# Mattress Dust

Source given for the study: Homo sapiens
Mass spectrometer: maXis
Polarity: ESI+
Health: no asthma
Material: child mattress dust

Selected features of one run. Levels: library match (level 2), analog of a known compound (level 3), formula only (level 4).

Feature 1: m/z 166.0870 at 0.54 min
91.055 52 C7H7+ benzyl/tropylium
93.069 28 C7H9+ (*Cc1ccccc1)
102.047 44
103.055 779 C8H7+ (loss of CH5NO2)
104.057 118
107.049 20 C7H7O+ (loss of C2H5NO)
118.065 31 C8H8N+ (loss of CH4O2)
119.073 42
120.081 999 C8H10N+ phenylalanine immonium
121.084 133
Annotation: Level 2: Phenylalanine | C9H11NO2 | [M+H]+ | NC(Cc1ccccc1)C(=O)O Isomers are not excluded.

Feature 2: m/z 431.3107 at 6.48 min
133.066 71 C9H9O+
298.275 999 C18H36NO2+
299.276 250
312.254 213 C18H34NO3+
313.258 49
Annotation: C22H43N2O6+; most likely C22H42N2O6 as [M+H]+. No structure assigned.
Ranked candidates for C22H42N2O6 [M+H]+: CCCCCCCCCCCCCC(=O)N(CCO)CCN(CC(=O)O)CC(=O)O (46%) | other (54%)

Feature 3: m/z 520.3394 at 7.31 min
104.108 189 C5H14NO+
125.001 142 C2H6O4P+
184.074 999
185.074 51
337.272 44 C21H37O3+
520.341 210 C26H51NO7P+ (precursor)
Annotation: LPC 18:2, C26H50NO7P, [M+H]+; lysophosphatidylcholine by its class-specific fragments.

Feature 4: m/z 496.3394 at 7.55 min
104.107 230 C5H14NO+
125.000 97 C2H6O4P+
184.074 999
185.077 52
236.150 89
258.112 69
419.261 49
478.330 46 C24H49NO6P+ (loss of H2O)
496.340 163 C24H51NO7P+ (precursor)
Annotation: LPC 16:0, C24H50NO7P, [M+H]+; lysophosphatidylcholine by its class-specific fragments.

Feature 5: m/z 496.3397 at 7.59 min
104.108 170 C5H14NO+
125.000 112 C2H6O4P+
166.061 48 C5H13NO3P+
184.074 999
185.079 55
236.150 52
258.107 45
313.274 41 C19H37O3+
478.329 50 C24H49NO6P+ (loss of H2O)
496.336 118 C24H51NO7P+ (precursor)
Annotation: Fragments are those of a lysophosphatidylcholine. Mass fits LPC 16:0, C24H50NO7P, as [M+H]+.

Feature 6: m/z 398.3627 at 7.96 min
95.087 35
123.117 36
151.096 35
309.279 999 C20H37O2+ (loss of C4H11NO)
310.282 204
398.363 120 C24H48NO3+ (precursor)
Annotation: Ion formula C24H48NO3+; adduct and structure open. Class: Fatty Acyls.

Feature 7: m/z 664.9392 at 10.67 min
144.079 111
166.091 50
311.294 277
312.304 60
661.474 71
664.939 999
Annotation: No annotation.

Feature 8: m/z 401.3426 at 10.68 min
95.085 124 C7H11+
107.086 92 C8H11+
109.102 97 C8H13+
147.117 126 C11H15+
157.101 94 C12H13+
159.118 121 C12H15+
175.113 200 C12H15O+
365.322 100 C27H41+ (loss of 2 H2O)
383.332 332 C27H43O+ (loss of H2O)
401.341 999 C27H45O2+ (precursor)
Annotation: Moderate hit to 7-Oxocholesterol, CC(C)CCCC(C)C1CCC2C3C(=O)C=C4CC(O)CCC4(C)C3CCC12C; C27H44O2 as [M+H]+. The formula is firmer than the structure. Could also be Calcidiol (C=C1CCC(O)CC1=CC=C1CCCC2(C)C1CCC2C(C)CCCC(C)(C)O).
